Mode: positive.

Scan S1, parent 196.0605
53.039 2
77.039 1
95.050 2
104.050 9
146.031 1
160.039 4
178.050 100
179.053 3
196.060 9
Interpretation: Main product ions: 178.050 C9H8NO3+, 160.039 C9H6NO2+, 104.050 C7H6N+. Likely formula C9H9NO4 ([M+H]+, ion C9H10NO4+). Estimated probability 0.89. Energy setting: 27.5.
Structure candidates for C9H9NO4 [M+H]+, most likely first: 2-hydroxy-3H-isoquinoline-1,3,4-triol, OC1=c2ccccc2=C(O)N(O)C1O (0.06) | 4,7,8-trihydroxy-3,4-dihydro-2H-isoquinolin-1-one, O=C1NCC(O)c2ccc(O)c(O)c21 (0.04) | other (0.90)

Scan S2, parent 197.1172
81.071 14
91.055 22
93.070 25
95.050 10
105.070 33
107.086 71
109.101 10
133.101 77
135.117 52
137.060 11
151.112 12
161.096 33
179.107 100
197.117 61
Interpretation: Neutral formula C11H16O3 ([M+H]+); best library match Loliolide, SMILES CC1(C)CC(O)CC2(C)OC(=O)C=C12. Energy setting: 27.5.

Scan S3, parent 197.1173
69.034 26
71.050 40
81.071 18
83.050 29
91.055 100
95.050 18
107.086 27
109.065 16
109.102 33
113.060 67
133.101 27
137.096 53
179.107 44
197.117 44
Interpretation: Assigned ions: 137.096 C9H13O+, 113.060 C6H9O2+, 91.055 C7H7+. Level 3: related to the [M+H-H2O]+ ion of 3-hydroxy-4-decenoic acid, CCCCCC=CC(O)CC(=O)O, with +CO (+27.9949 Da). Ion formula C11H17O3+. The scaffold is a hypothesis. Energy setting: 27.5.

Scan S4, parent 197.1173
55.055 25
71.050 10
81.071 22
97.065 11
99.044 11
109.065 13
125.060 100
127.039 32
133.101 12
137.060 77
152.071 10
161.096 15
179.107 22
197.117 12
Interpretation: Fragments: 137.060 C8H9O2+, 125.060 C7H9O2+. Ion formula C11H17O3+; adduct and structure open. Estimated probability 1.00. Energy setting: 27.5.

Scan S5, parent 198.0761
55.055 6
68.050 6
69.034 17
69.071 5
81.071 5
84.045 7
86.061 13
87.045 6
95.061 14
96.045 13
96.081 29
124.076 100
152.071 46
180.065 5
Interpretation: Peaks explained: 152.071 C8H10NO2+, 124.076 C7H10NO+, 96.081 C6H10N+, 96.045 C5H6NO+, 86.061 C4H8NO+, 69.034 C4H5O+. Ion formula C9H12NO4+; adduct and structure open. Estimated probability 1.00. Energy setting: 27.5.

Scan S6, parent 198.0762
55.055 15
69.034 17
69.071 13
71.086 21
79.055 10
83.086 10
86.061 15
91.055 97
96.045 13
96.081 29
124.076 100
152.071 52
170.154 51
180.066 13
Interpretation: Ion formula C9H12NO4+; adduct and structure open. Estimated probability 1.00. Energy setting: 27.5.

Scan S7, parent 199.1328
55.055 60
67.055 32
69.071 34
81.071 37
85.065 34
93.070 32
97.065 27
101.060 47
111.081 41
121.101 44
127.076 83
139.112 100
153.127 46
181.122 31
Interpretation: Fragments: 139.112 C9H15O+, 127.076 C7H11O2+, 101.060 C5H9O2+, 55.055 C4H7+. Ion formula C11H19O3+; adduct and structure open. Estimated probability 1.00. Energy setting: 27.5.

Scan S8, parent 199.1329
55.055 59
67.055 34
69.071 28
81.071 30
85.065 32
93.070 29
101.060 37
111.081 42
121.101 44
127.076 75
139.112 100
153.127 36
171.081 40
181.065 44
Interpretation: Ion formula C11H19O3+; adduct and structure open. Estimated probability 1.00. Energy setting: 27.5.

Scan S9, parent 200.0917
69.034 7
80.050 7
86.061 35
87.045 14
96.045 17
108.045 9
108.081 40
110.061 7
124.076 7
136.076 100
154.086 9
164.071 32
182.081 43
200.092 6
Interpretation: Likely formula C9H13NO4 ([M+H]+, ion C9H14NO4+). Estimated probability 0.92. Energy setting: 27.5.
Structure candidates for C9H13NO4 [M+H]+, most likely first: Cc1ncc(CO)c(C(O)CO)c1O (in silico) (0.17) | 4,5,6-tris(hydroxymethyl)-2-methylpyridin-3-ol, Cc1nc(CO)c(CO)c(CO)c1O (0.04) | [4,5,6-tris(hydroxymethyl)-3-pyridinyl]methanol, OCc1cnc(CO)c(CO)c1CO (0.03) | other (0.76)

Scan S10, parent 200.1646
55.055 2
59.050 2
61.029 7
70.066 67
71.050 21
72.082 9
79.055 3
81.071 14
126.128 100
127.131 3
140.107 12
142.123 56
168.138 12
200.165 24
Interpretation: Ion formula C11H22NO2+; adduct and structure open. Estimated probability 0.93. Energy setting: 27.5.

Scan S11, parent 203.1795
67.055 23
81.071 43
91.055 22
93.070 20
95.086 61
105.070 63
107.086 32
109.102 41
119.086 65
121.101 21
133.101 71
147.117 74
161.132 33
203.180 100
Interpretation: Ion formula C15H23+; adduct and structure open. Estimated probability 1.00. Energy setting: 27.5.

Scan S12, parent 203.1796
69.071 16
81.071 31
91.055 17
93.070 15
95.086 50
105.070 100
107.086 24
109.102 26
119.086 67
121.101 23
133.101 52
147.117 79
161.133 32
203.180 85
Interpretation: Fragment formulas: 147.117 C11H15+, 133.101 C10H13+, 119.086 C9H11+, 105.070 C8H9+. Ion formula C15H23+; adduct and structure open. Estimated probability 1.00. Energy setting: 27.5.

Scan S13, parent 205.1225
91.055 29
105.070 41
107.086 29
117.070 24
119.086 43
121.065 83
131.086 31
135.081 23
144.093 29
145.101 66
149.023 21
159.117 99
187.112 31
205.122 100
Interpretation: Ion formula C13H17O2+; adduct and structure open. Estimated probability 1.00. Energy setting: 27.5.

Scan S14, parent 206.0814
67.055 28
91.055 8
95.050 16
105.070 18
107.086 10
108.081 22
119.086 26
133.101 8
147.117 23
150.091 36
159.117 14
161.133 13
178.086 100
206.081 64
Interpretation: Main product ions: 178.086 C10H12NO2+, 150.091 C9H12NO+. Ion formula C11H12NO3+; adduct and structure open. Estimated probability 1.00. Energy setting: 27.5.

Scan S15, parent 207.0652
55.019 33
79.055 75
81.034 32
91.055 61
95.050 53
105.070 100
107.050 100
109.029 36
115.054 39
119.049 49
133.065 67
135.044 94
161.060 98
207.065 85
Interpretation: Ion formula C11H11O4+; adduct and structure open. Estimated probability 1.00. Energy setting: 27.5.

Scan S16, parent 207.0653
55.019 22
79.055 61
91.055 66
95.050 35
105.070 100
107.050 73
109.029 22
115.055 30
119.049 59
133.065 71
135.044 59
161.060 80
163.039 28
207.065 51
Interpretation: Ion formula C11H11O4+; adduct and structure open. Estimated probability 1.00. Energy setting: 27.5.

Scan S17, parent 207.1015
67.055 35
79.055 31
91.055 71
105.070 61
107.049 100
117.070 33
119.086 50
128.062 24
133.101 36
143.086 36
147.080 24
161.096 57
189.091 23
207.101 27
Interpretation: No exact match. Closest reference: 12,15-dihydroxy-7-methyl-8-oxabicyclo[11.3.0]hexadeca-2,10-dien-9-one, CC1CCCC=CC2CC(O)CC2C(O)C=CC(=O)O1 ([M+H-H2O]+ 263.1642), shifted by -56.0626 (-C4H8). That gives C12H15O3+. Treat the relationship as a lead only. Energy setting: 27.5.

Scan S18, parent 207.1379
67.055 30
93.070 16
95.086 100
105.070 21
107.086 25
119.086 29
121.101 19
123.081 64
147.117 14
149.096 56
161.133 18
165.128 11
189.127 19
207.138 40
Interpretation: Ion formula C13H19O2+; adduct and structure open. Estimated probability 1.00. Energy setting: 27.5.
Structure candidates for C13H18O2 [M+H]+, most likely first: 4-Oxo-b-ionone, CC(=O)C=CC1=C(C)C(=O)CCC1(C)C (0.08) | 3,5,5-trimethyl-4-[(E)-3-oxobut-1-enyl]cyclohex-2-en-1-one, CC(=O)C=CC1C(C)=CC(=O)CC1(C)C (0.05) | other (0.87)

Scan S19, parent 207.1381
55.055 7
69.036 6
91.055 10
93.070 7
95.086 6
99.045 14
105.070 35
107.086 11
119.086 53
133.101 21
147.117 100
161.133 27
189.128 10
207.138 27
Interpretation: Ion formula C13H19O2+; adduct and structure open. Estimated probability 1.00. Energy setting: 27.5.

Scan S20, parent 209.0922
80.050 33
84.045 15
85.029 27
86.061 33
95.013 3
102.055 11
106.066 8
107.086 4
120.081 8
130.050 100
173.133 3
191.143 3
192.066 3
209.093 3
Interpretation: Peaks explained: 130.050 C5H8NO3+, 80.050 C5H6N+. Ion formula C10H13N2O3+; adduct and structure open. Estimated probability 0.99. Energy setting: 27.5.
Structure candidates for C10H13N2O3 [M]+, most likely first: 5-amino-5-oxo-2-pyridin-1-ium-1-ylpentanoic acid, NC(=O)CCC(C(=O)O)[n+]1ccccc1 (0.18) | other (0.82)

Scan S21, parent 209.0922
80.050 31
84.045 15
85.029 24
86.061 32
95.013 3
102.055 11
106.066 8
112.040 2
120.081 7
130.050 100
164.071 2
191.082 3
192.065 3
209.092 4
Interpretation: Ion formula C10H13N2O3+; adduct and structure open. Estimated probability 0.99. Energy setting: 27.5.
Structure candidates for C10H13N2O3 [M]+, most likely first: 5-amino-5-oxo-2-pyridin-1-ium-1-ylpentanoic acid, NC(=O)CCC(C(=O)O)[n+]1ccccc1 (0.18) | other (0.82)

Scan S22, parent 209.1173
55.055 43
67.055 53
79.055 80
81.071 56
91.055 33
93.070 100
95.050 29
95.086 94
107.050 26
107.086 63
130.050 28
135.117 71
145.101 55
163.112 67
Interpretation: Ion formula C12H17O3+; adduct and structure open. Estimated probability 1.00. Energy setting: 27.5.

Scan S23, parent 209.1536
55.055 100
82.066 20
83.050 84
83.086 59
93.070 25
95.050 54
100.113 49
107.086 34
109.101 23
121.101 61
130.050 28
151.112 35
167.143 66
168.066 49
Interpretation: Fragment formulas: 167.143 C11H19O+, 121.101 C9H13+, 95.050 C6H7O+, 83.086 C6H11+, 83.050 C5H7O+, 55.055 C4H7+. Ion formula C13H21O2+; adduct and structure open. Estimated probability 1.00. Energy setting: 27.5.

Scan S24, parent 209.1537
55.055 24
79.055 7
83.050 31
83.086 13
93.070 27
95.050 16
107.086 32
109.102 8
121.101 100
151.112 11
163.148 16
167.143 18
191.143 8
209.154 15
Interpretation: Ion formula C13H21O2+; adduct and structure open. Estimated probability 1.00. Energy setting: 27.5.

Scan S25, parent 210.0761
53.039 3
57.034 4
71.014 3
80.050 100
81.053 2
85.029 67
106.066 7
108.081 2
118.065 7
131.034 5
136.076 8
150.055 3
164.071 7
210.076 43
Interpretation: Likely formula C10H12NO4 ([M]+, ion C10H12NO4+). Estimated probability 0.89. Energy setting: 27.5.
Structure candidates for C10H12NO4 [M]+, most likely first: O=C(O)CCC(C(=O)O)[n+]1ccccc1 (in silico) (0.22) | other (0.78)

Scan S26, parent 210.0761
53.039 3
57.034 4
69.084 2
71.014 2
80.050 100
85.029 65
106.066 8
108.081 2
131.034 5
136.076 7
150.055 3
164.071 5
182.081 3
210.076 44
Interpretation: Peaks explained: 164.071 C9H10NO2+, 136.076 C8H10NO+, 131.034 C5H7O4+, 106.066 C7H8N+, 85.029 C4H5O2+, 80.050 C5H6N+. Likely formula C10H12NO4 ([M]+, ion C10H12NO4+). Estimated probability 0.90. Energy setting: 27.5.
Structure candidates for C10H12NO4 [M]+, most likely first: O=C(O)CCC(C(=O)O)[n+]1ccccc1 (in silico) (0.22) | other (0.78)

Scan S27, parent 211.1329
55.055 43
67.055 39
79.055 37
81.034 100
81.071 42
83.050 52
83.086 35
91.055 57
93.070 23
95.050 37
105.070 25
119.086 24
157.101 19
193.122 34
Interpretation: Ion formula C12H19O3+; adduct and structure open. Estimated probability 1.00. Energy setting: 27.5.
Structure candidates for C12H18O3 [M+H]+, most likely first: 2-furan-octanoic acid, O=C(O)CCCCCCCc1ccco1 (0.47) | other (0.53)

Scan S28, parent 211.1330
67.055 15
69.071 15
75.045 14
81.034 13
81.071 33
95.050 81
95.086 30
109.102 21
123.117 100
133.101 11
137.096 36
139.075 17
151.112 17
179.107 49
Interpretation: Ion formula C12H19O3+; adduct and structure open. Estimated probability 1.00. Energy setting: 27.5.

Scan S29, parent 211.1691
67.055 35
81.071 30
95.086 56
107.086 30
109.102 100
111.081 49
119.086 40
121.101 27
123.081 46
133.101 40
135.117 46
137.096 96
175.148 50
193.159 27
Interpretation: Ion formula C13H23O2+; adduct and structure open. Estimated probability 1.00. Energy setting: 27.5.

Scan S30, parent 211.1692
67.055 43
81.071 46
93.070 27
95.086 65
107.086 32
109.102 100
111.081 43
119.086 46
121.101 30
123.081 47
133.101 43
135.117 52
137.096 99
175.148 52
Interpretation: Fragments: 137.096 C9H13O+, 109.102 C8H13+, 95.086 C7H11+. Ion formula C13H23O2+; adduct and structure open. Estimated probability 1.00. Energy setting: 27.5.

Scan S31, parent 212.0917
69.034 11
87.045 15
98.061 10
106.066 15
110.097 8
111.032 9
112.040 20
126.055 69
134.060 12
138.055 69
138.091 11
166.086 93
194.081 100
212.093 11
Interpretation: Main product ions: 194.081 C10H12NO3+, 166.086 C9H12NO2+, 126.055 C6H8NO2+. Likely formula C10H13NO4 ([M+H]+, ion C10H14NO4+). Estimated probability 0.96. Energy setting: 27.5.

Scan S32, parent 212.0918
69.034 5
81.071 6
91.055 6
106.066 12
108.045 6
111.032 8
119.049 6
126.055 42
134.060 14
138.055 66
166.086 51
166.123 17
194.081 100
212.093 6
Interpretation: Likely formula C10H13NO4 ([M+H]+, ion C10H14NO4+). Estimated probability 0.96. Energy setting: 27.5.

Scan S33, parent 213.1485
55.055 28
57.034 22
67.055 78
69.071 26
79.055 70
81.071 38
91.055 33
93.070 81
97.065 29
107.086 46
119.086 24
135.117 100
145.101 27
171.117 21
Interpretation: Peaks explained: 135.117 C10H15+, 93.070 C7H9+, 67.055 C5H7+. Ion formula C12H21O3+; adduct and structure open. Estimated probability 1.00. Energy setting: 27.5.
Structure candidates for C12H22O4 [M+H-H2O]+, most likely first: Dodecanedioic acid, O=C(O)CCCCCCCCCCC(=O)O (0.13) | other (0.87)

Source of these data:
Organism listed for the study: Lygodium japonicum
Acquired on: Q Exactive
Data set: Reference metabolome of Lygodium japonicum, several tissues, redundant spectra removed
